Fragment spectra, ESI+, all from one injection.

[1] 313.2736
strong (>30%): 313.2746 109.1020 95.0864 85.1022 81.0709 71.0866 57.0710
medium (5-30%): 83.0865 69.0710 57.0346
The ion is C19H37O3+. Class: Glycerolipids. tR 13.3 min.
Annotated peaks: 57.0346: C3H5O+; 57.0710: C4H9+; 69.0710: C5H9+; 71.0866: C5H11+; 81.0709: C6H9+; 83.0865: C6H11+; 85.1022: C6H13+; 95.0864: C7H11+; 109.1020: C8H13+; 313.2746: C19H37O3+ (precursor)

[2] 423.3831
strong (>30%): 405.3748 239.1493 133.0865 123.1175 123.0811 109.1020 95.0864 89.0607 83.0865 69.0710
Ion C27H51O3+, likely [M+H]+ of C27H50O3; structure open. tR 13.3 min.
Annotated peaks: 69.0710: C5H9+; 83.0865: C6H11+; 95.0864: C7H11+; 109.1020: C8H13+; 405.3748: C27H49O2+

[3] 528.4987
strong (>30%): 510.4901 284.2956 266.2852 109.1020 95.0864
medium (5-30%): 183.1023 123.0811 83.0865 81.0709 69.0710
The ion is C32H66NO4+. tR 13.3 min.
Annotated peaks: 69.0710: C5H9+; 81.0709: C6H9+; 83.0865: C6H11+; 95.0864: C7H11+; 109.1020: C8H13+; 183.1023: C10H15O3+; 266.2852: C18H36N+; 284.2956: C18H38NO+; 510.4901: C32H64NO3+

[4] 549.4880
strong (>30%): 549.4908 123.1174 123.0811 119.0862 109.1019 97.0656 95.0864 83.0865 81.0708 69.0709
The ion is C35H65O4+. Class: Glycerolipids. tR 13.4 min.
Annotated peaks: 69.0709: C5H9+; 81.0708: C6H9+; 83.0865: C6H11+; 95.0864: C7H11+; 97.0656: C6H9O+; 109.1019: C8H13+; 119.0862: C9H11+; 549.4908: C35H65O4+ (precursor)

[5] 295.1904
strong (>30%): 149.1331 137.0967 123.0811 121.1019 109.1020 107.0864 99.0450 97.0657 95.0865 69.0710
Ion C17H27O4+, likely [M+H]+ of C17H26O4; structure open. tR 13.4 min.
Annotated peaks: 69.0710: C5H9+; 95.0865: C7H11+; 97.0657: C6H9O+; 99.0450: C5H7O2+; 107.0864: C8H11+; 109.1020: C8H13+; 149.1331: C11H17+

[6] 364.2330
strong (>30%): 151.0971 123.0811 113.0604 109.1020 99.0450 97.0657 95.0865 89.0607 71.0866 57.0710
The ion is C17H34NO7+. tR 13.4 min.
Annotated peaks: 57.0710: C4H9+; 71.0866: C5H11+; 89.0607: C4H9O2+; 95.0865: C7H11+; 97.0657: C6H9O+; 99.0450: C5H7O2+; 109.1020: C8H13+; 113.0604: C6H9O2+; 151.0971: C6H15O4+

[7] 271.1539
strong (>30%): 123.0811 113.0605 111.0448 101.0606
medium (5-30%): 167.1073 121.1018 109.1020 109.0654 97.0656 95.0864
Ion C14H23O5+, likely [M+H]+ of C14H22O5; structure open. tR 13.5 min.
Annotated peaks: 95.0864: C7H11+; 97.0656: C6H9O+; 101.0606: C5H9O2+; 109.0654: C7H9O+; 109.1020: C8H13+; 111.0448: C6H7O2+; 113.0605: C6H9O2+; 167.1073: C10H15O2+

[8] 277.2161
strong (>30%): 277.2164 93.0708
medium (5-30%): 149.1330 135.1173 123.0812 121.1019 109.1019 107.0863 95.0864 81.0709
Tentative: FA 18:4 (C18H28O2, [M+H]+). Double-bond position and branching are not determined. Compound class: fatty acid. tR 13.5 min.
Annotated peaks: 81.0709: C6H9+; 93.0708: C7H9+; 95.0864: C7H11+; 107.0863: C8H11+; 109.1019: C8H13+; 149.1330: C11H17+; 277.2164: C18H29O2+ (precursor)

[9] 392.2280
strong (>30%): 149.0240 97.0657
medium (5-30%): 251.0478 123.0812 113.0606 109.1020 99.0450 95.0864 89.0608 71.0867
Ion C18H34NO8+, likely [M+NH4]+ of C18H30O8; structure open. tR 13.7 min.
Annotated peaks: 71.0867: C5H11+; 89.0608: C4H9O2+; 95.0864: C7H11+; 97.0657: C6H9O+; 99.0450: C5H7O2+; 109.1020: C8H13+; 113.0606: C6H9O2+; 149.0240: C8H5O3+

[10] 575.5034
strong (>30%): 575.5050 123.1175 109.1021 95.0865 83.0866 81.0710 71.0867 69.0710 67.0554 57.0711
The ion is C37H67O4+. Class: Glycerolipids. tR 13.7 min.
Annotated peaks: 57.0711: C4H9+; 67.0554: C5H7+; 69.0710: C5H9+; 71.0867: C5H11+; 81.0710: C6H9+; 83.0866: C6H11+; 95.0865: C7H11+; 109.1021: C8H13+; 575.5050: C37H67O4+ (precursor)

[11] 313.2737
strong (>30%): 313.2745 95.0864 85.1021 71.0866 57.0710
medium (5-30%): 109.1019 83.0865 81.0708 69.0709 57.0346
The ion is C19H37O3+. Class: Glycerolipids. tR 13.9 min.
Annotated peaks: 57.0346: C3H5O+; 57.0710: C4H9+; 69.0709: C5H9+; 71.0866: C5H11+; 81.0708: C6H9+; 83.0865: C6H11+; 85.1021: C6H13+; 95.0864: C7H11+; 109.1019: C8H13+; 313.2745: C19H37O3+ (precursor)

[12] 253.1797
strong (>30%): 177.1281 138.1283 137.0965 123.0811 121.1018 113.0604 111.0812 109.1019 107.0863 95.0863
The ion is C15H25O3+. tR 13.9 min.
Annotated peaks: 95.0863: C7H11+; 107.0863: C8H11+; 109.1019: C8H13+; 111.0812: C7H11O+; 113.0604: C6H9O2+; 177.1281: C12H17O+

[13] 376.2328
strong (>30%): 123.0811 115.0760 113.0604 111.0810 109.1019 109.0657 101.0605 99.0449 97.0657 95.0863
Ion C18H34NO7+, likely [M+NH4]+ of C18H30O7; structure open. tR 14.1 min.
Annotated peaks: 95.0863: C7H11+; 97.0657: C6H9O+; 99.0449: C5H7O2+; 101.0605: C5H9O2+; 109.0657: C7H9O+; 109.1019: C8H13+; 111.0810: C7H11O+; 113.0604: C6H9O2+; 115.0760: C6H11O2+

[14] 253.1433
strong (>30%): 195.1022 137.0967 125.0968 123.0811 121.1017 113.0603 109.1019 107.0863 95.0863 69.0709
The ion is C14H21O4+. tR 14.1 min.
Annotated peaks: 69.0709: C5H9+; 95.0863: C7H11+; 107.0863: C8H11+; 109.1019: C8H13+; 113.0603: C6H9O2+; 195.1022: C11H15O3+

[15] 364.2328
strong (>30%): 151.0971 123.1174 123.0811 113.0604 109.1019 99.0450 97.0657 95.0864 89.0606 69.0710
Ion C17H34NO7+, likely [M+NH4]+ of C17H30O7; structure open. tR 14.2 min.
Annotated peaks: 69.0710: C5H9+; 89.0606: C4H9O2+; 95.0864: C7H11+; 97.0657: C6H9O+; 99.0450: C5H7O2+; 109.1019: C8H13+; 113.0604: C6H9O2+; 151.0971: C6H15O4+

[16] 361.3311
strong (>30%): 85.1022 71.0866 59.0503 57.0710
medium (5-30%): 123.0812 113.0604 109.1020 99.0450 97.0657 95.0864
Ion C21H45O4+, likely [M+H]+ of C21H44O4; structure open. tR 14.2 min.
Annotated peaks: 57.0710: C4H9+; 59.0503: C3H7O+; 71.0866: C5H11+; 85.1022: C6H13+; 95.0864: C7H11+; 97.0657: C6H9O+; 99.0450: C5H7O2+; 109.1020: C8H13+; 113.0604: C6H9O2+

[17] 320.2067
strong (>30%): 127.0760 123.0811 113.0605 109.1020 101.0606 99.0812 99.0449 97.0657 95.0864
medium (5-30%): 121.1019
Ion C15H30NO6+, likely [M+NH4]+ of C15H26O6; structure open. tR 14.4 min.
Annotated peaks: 95.0864: C7H11+; 97.0657: C6H9O+; 99.0449: C5H7O2+; 99.0812: C6H11O+; 101.0606: C5H9O2+; 109.1020: C8H13+; 113.0605: C6H9O2+; 127.0760: C7H11O2+
Structure candidates for C15H26O6 [M+NH4]+, most likely first: CC1(C)OCC(C2OC(C)(C)OC2C2COC(C)(C)O2)O1 (12%); something else (88%)

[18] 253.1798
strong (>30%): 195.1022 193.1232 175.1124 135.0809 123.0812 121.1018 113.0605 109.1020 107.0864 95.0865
Ion C15H25O3+, likely [M+H]+ of C15H24O3; structure open. tR 14.5 min.
Annotated peaks: 95.0865: C7H11+; 107.0864: C8H11+; 109.1020: C8H13+; 113.0605: C6H9O2+; 135.0809: C9H11O+; 175.1124: C12H15O+; 193.1232: C12H17O2+; 195.1022: C11H15O3+

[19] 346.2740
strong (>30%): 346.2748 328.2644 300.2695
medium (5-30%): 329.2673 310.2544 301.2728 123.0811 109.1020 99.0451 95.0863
The ion is C22H36NO2+. tR 14.5 min.
Annotated peaks: 95.0863: C7H11+; 99.0451: C5H7O2+; 109.1020: C8H13+; 300.2695: C21H34N+; 310.2544: C22H32N+; 328.2644: C22H34NO+; 346.2748: C22H36NO2+ (precursor)

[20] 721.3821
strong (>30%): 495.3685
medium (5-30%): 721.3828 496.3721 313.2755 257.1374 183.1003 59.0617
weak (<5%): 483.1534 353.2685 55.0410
No annotation. tR 14.6 min.

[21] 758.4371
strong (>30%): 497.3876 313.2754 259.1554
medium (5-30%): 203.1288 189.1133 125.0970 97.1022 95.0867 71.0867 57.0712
Ion C35H68NO14S+, likely [M+NH4]+ of C35H64O14S; structure open. Class: Glycerolipids. tR 14.7 min.
Annotated peaks: 57.0712: C4H9+; 71.0867: C5H11+; 95.0867: C7H11+; 97.1022: C7H13+; 189.1133: C9H17O4+; 203.1288: C10H19O4+; 259.1554: C13H23O5+; 313.2754: C19H37O3+; 497.3876: C29H53O6+

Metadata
Listed for the study as a whole: Synechococcus, environmental samples
Acquired on: Q Exactive
Method: Pos mode, MS2
Material: algal extract
Study: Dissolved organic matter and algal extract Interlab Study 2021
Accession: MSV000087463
